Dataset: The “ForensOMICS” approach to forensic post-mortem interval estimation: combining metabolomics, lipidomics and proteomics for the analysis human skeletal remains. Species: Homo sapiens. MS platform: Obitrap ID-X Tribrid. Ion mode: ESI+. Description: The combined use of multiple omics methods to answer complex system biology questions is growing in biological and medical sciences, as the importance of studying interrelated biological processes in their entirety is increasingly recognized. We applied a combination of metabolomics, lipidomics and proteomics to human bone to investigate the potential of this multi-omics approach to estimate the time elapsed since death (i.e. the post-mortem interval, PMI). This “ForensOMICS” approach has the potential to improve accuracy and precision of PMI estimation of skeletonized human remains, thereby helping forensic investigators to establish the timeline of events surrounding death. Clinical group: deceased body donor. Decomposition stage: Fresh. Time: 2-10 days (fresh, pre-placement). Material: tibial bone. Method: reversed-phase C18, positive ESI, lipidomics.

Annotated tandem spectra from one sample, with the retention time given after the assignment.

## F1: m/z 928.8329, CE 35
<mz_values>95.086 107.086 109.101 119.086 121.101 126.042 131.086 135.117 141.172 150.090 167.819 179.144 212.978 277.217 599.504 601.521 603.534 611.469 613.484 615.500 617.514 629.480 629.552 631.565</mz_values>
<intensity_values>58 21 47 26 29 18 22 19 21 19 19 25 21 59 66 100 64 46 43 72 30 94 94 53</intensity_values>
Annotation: C59H110NO6+; most likely C59H106O6 as [M+NH4]+. No structure assigned. Estimated probability 1.00. Observed at 13.8 min.
Peak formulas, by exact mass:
- 95.086 C7H11+
- 107.086 C8H11+
- 109.101 C8H13+
- 119.086 C9H11+
- 131.086 C10H11+
- 179.144 C12H19O+
- 277.217 C18H29O2+
- 599.504 C39H67O4+
- 601.521 C39H69O4+
- 603.534 C39H71O4+
- 615.500 C39H67O5+
- 617.514 C39H69O5+
- 629.552 C41H73O4+
- 631.565 C41H75O4+

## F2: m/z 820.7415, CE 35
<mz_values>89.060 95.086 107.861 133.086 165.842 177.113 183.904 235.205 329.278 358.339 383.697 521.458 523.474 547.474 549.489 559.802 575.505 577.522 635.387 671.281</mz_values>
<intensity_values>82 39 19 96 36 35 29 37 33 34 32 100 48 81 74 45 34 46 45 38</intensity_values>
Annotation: C51H98NO6+; most likely C51H94O6 as [M+NH4]+. No structure assigned. Class: Glycerolipids. Estimated probability 0.94. Observed at 14.9 min.
Peak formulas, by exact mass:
- 95.086 C7H11+
- 235.205 C16H27O+
- 521.458 C33H61O4+
- 523.474 C33H63O4+
- 547.474 C35H63O4+
- 549.489 C35H65O4+
- 575.505 C37H67O4+
- 577.522 C37H69O4+

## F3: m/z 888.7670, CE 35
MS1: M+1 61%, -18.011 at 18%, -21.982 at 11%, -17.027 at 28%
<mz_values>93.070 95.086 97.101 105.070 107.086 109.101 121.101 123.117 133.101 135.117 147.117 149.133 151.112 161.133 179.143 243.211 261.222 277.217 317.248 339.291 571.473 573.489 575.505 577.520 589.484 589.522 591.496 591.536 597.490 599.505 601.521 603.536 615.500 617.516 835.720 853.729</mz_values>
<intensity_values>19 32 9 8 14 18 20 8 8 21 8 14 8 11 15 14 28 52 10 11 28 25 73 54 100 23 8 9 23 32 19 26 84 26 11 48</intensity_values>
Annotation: Composition C55H102NO7+; not identified further. Estimated probability 0.98. Observed at 13.8 min.
Peak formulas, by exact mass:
- 93.070 C7H9+
- 95.086 C7H11+
- 97.101 C7H13+
- 105.070 C8H9+
- 107.086 C8H11+
- 109.101 C8H13+
- 123.117 C9H15+
- 133.101 C10H13+
- 147.117 C11H15+
- 149.133 C11H17+
- 151.112 C10H15O+
- 161.133 C12H17+
- 179.143 C12H19O+
- 243.211 C18H27+
- 261.222 C18H29O+
- 277.217 C18H29O2+
- 317.248 C21H33O2+
- 339.291 C21H39O3+
- 571.473 C37H63O4+
- 573.489 C37H65O4+
- 575.505 C37H67O4+
- 577.520 C37H69O4+
- 589.484 C37H65O5+
- 591.496 C37H67O5+
- 591.536 C38H71O4+
- 599.505 C39H67O4+
- 601.521 C39H69O4+
- 603.536 C39H71O4+
- 615.500 C39H67O5+
- 617.516 C39H69O5+
- 835.720 C55H95O5+ loss of 2 H2O + NH3
- 853.729 C55H97O6+ loss of H2O + NH3

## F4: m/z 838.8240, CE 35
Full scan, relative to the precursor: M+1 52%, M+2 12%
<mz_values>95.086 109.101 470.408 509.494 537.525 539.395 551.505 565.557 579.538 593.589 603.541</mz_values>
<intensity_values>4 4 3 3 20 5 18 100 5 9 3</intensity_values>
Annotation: Best ion formula, uncertain: C53H108NO5+. Observed at 14.2 min.
Peak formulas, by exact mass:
- 537.525 C35H69O3+
- 565.557 C37H73O3+
- 593.589 C39H77O3+

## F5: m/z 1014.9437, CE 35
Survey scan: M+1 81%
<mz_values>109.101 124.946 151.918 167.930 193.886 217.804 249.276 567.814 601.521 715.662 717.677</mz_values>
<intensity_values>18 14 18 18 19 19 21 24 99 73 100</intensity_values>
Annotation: Lipid: TG 62:3 (C65H120O6, [M+NH4]+). Observed at 14.8 min.
Peak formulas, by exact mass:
- 109.101 C8H13+
- 601.521 C39H69O4+
- 715.662 C47H87O4+
- 717.677 C47H89O4+

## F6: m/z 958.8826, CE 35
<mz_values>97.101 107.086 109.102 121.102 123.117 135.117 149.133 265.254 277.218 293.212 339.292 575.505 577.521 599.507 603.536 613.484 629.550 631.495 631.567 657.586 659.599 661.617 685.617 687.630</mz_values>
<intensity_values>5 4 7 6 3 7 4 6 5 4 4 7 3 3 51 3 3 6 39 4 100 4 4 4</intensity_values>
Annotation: C61H116NO6+; most likely C61H112O6 as [M+NH4]+. No structure assigned. Estimated probability 0.96. Observed at 13.8 min.
Peak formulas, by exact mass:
- 97.101 C7H13+
- 109.102 C8H13+
- 149.133 C11H17+
- 265.254 C18H33O+
- 293.212 C18H29O3+
- 575.505 C37H67O4+
- 603.536 C39H71O4+
- 631.567 C41H75O4+
- 659.599 C43H79O4+
- 687.630 C45H83O4+

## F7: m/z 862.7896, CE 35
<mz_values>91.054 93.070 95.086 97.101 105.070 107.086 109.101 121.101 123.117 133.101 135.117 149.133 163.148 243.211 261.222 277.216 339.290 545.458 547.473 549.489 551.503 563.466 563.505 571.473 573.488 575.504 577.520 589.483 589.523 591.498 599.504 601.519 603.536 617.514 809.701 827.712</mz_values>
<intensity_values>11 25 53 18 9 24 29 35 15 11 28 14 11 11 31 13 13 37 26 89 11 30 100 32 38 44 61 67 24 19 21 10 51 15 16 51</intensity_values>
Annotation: C54H104NO6+; most likely C54H100O6 as [M+NH4]+. No structure assigned. Estimated probability 0.94. Observed at 13.8 min.
Peak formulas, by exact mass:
- 91.054 C7H7+
- 93.070 C7H9+
- 95.086 C7H11+
- 97.101 C7H13+
- 105.070 C8H9+
- 107.086 C8H11+
- 109.101 C8H13+
- 123.117 C9H15+
- 133.101 C10H13+
- 149.133 C11H17+
- 163.148 C12H19+
- 243.211 C18H27+
- 261.222 C18H29O+
- 277.216 C18H29O2+
- 339.290 C21H39O3+
- 547.473 C35H63O4+
- 549.489 C35H65O4+
- 551.503 C35H67O4+
- 563.466 C35H63O5+
- 563.505 C36H67O4+
- 575.504 C37H67O4+
- 577.520 C37H69O4+
- 591.498 C37H67O5+
- 603.536 C39H71O4+

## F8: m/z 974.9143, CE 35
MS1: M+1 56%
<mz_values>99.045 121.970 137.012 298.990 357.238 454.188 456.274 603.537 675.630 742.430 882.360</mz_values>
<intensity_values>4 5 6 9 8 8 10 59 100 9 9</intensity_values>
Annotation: Level 3: TG 59:2 | C62H116O6 | [M+NH4]+. Sum composition; the individual chains are not resolved. Observed at 14.5 min.
Peak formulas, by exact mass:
- 603.537 C39H71O4+
- 675.630 C44H83O4+

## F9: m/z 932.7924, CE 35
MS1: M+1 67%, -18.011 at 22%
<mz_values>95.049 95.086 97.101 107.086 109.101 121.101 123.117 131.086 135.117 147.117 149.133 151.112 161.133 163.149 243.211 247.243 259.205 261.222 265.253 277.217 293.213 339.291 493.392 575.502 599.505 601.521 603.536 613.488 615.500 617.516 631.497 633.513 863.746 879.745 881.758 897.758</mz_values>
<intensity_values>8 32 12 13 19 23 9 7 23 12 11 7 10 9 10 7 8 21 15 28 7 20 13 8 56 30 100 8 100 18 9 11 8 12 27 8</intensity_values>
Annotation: Composition C57H106NO8+; not identified further. Estimated probability 0.97. Observed at 14.9 min.
Peak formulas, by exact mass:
- 95.049 C6H7O+
- 95.086 C7H11+
- 97.101 C7H13+
- 107.086 C8H11+
- 109.101 C8H13+
- 123.117 C9H15+
- 131.086 C10H11+
- 147.117 C11H15+
- 149.133 C11H17+
- 151.112 C10H15O+
- 161.133 C12H17+
- 163.149 C12H19+
- 243.211 C18H27+
- 247.243 C18H31+
- 259.205 C18H27O+
- 261.222 C18H29O+
- 265.253 C18H33O+
- 277.217 C18H29O2+
- 339.291 C24H37N+•
- 493.392 C33H51NO2+•
- 575.502 C37H67O4+
- 599.505 C39H67O4+
- 601.521 C39H69O4+
- 603.536 C39H71O4+
- 615.500 C39H67O5+
- 617.516 C39H69O5+
- 879.745 C57H99O6+ loss of 2 H2O + NH3
- 897.758 C57H101O7+ loss of H2O + NH3

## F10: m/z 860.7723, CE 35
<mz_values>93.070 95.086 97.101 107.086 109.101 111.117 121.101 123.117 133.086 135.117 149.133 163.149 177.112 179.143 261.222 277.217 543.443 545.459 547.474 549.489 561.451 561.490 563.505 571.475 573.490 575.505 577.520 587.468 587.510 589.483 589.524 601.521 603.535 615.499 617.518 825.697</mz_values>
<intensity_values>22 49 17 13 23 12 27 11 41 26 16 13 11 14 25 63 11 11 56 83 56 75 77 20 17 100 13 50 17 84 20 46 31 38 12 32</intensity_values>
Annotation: Best ion formula, uncertain: C54H102NO6+. Observed at 13.9 min.
Peak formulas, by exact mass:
- 93.070 C7H9+
- 95.086 C7H11+
- 97.101 C7H13+
- 107.086 C8H11+
- 109.101 C8H13+
- 111.117 C8H15+
- 123.117 C9H15+
- 149.133 C11H17+
- 163.149 C12H19+
- 179.143 C12H19O+
- 261.222 C18H29O+
- 277.217 C18H29O2+
- 545.459 C35H61O4+
- 547.474 C35H63O4+
- 549.489 C35H65O4+
- 561.451 C35H61O5+
- 561.490 C36H65O4+
- 563.505 C36H67O4+
- 573.490 C37H65O4+
- 575.505 C37H67O4+
- 577.520 C37H69O4+
- 589.483 C37H65O5+
- 601.521 C39H69O4+
- 603.535 C39H71O4+

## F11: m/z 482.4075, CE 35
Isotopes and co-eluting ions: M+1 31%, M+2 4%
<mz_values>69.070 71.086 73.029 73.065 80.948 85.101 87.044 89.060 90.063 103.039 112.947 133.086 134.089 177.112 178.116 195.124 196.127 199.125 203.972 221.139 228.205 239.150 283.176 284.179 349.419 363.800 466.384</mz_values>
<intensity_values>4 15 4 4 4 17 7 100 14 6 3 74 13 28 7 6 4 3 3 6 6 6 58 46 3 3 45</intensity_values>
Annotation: C25H56NO7+; most likely C25H52O7 as [M+NH4]+. No structure assigned. Estimated probability 0.95. Observed at 14.9 min.
Chance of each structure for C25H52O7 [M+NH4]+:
- CCCCCCCCCCCCCOCCOCCOCCOCCOCCOCCO (30%)
- CC(C)CCCCCCCCCCOCCOCCOCCOCCOCCOCCO (12%)
- none of these (58%)
Peak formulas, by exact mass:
- 69.070 C5H9+
- 71.086 C5H11+
- 73.029 C3H5O2+
- 73.065 C4H9O+
- 85.101 C6H13+
- 87.044 C4H7O2+
- 103.039 C4H7O3+
- 195.124 C8H19O5+
- 239.150 C10H23O6+
- 283.176 C12H27O7+ loss of C13H29N

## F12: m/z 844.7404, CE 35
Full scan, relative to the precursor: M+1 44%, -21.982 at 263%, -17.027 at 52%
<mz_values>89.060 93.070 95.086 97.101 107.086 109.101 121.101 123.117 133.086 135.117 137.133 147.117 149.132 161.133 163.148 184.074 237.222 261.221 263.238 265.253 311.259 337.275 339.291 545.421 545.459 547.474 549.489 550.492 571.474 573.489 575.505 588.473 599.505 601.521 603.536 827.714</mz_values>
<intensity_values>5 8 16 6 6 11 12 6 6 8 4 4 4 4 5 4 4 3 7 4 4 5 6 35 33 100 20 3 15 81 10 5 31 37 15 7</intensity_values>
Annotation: C53H98NO6+; most likely C53H94O6 as [M+NH4]+. No structure assigned. Class: Glycerolipids. Estimated probability 0.95. Observed at 13.8 min.
Peak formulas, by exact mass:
- 93.070 C7H9+
- 95.086 C7H11+
- 97.101 C7H13+
- 107.086 C8H11+
- 109.101 C8H13+
- 123.117 C9H15+
- 137.133 C10H17+
- 149.132 C11H17+
- 163.148 C12H19+
- 263.238 C18H31O+
- 337.275 C21H37O3+
- 339.291 C21H39O3+
- 545.421 C34H57O5+
- 545.459 C35H61O4+
- 547.474 C35H63O4+
- 549.489 C35H65O4+
- 571.474 C37H63O4+
- 573.489 C37H65O4+
- 575.505 C37H67O4+
- 599.505 C39H67O4+
- 601.521 C39H69O4+
- 603.536 C39H71O4+
- 827.714 C53H95O6+ loss of NH3

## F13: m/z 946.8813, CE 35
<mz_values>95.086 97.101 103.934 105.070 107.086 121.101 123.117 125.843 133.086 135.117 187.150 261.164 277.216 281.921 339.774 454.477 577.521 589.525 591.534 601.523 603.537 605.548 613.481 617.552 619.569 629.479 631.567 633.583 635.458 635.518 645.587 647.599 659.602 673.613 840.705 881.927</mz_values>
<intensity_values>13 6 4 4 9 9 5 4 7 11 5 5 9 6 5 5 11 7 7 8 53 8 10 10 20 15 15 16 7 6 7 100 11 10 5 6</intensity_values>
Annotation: C60H116NO6+; most likely C60H112O6 as [M+NH4]+. No structure assigned. Estimated probability 0.98. Observed at 14.1 min.
Peak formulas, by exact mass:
- 95.086 C7H11+
- 97.101 C7H13+
- 105.070 C8H9+
- 107.086 C8H11+
- 123.117 C9H15+
- 261.164 C20H21+
- 277.216 C18H29O2+
- 577.521 C37H69O4+
- 591.534 C38H71O4+
- 603.537 C39H71O4+
- 617.552 C40H73O4+
- 619.569 C40H75O4+
- 631.567 C41H75O4+
- 633.583 C41H77O4+
- 647.599 C42H79O4+
- 673.613 C44H81O4+

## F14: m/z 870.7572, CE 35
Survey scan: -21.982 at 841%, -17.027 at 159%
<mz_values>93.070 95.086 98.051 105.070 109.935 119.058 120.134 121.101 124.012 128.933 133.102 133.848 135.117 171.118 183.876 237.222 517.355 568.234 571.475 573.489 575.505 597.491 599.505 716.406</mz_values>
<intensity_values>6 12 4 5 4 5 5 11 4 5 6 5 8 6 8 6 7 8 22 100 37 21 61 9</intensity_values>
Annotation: C55H100NO6+; most likely C55H96O6 as [M+NH4]+. No structure assigned. Class: Glycerolipids. Estimated probability 0.91. Observed at 13.8 min.
Peak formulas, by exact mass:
- 93.070 C7H9+
- 95.086 C7H11+
- 105.070 C8H9+
- 133.102 C10H13+
- 237.222 C16H29O+
- 517.355 C31H49O6+
- 571.475 C37H63O4+
- 573.489 C37H65O4+
- 575.505 C37H67O4+
- 597.491 C39H65O4+
- 599.505 C39H67O4+
